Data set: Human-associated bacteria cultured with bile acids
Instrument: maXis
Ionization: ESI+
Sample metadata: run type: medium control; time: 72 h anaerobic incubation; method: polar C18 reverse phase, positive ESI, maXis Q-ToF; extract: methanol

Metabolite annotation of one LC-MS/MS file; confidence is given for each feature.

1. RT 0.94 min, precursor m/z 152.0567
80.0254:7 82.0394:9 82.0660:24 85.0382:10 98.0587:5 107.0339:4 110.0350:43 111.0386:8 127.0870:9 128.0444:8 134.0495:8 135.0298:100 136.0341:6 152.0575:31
The ion is C5H6N5O+. Likely class: Imidazopyrimidines.
Fragment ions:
- 82.0394 C3H4N3+ (loss of C2H2N2O)
- 110.0350 C4H4N3O+ (loss of CH2N2)
- 135.0298 C5H3N4O+ (loss of NH3)
- 152.0575 C5H6N5O+ precursor

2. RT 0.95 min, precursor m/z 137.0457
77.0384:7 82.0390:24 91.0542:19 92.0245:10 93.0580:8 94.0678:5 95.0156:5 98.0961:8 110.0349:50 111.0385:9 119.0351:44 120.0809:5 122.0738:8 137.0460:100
Ion C5H5N4O+, likely [M+H]+ of C5H4N4O; structure open.
Fragment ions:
- 82.0390 C3H4N3+ (loss of C2HNO)
- 92.0245 C4H2N3+ (loss of CH3NO)
- 110.0349 C4H4N3O+ (loss of HCN)
- 119.0351 C5H3N4+ (loss of H2O)
- 137.0460 C5H5N4O+ precursor
Candidates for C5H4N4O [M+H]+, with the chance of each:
- Allopurinol, Oc1ncnc2n[nH]cc12, p=13%
- Hypoxanthine, Oc1ncnc2nc[nH]c12, p=10%
- 3,4-dihydroimidazo[4,5-b]pyrazin-5-one, O=c1cnc2nc[nH]c2[nH]1, p=3%
- something else, p=74%

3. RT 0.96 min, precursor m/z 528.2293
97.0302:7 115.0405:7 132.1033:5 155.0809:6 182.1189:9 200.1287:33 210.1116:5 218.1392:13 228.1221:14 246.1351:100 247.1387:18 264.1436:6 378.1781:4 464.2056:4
Formula only (level 4): C24H27F2N9O3, [M+H]+.
Fragment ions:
- 97.0302 C2H6FO3+
- 155.0809 C7H11N2O2+
- 182.1189 C7H17FNO3+
- 200.1287 C10H18NO3+
- 218.1392 C11H16N5+
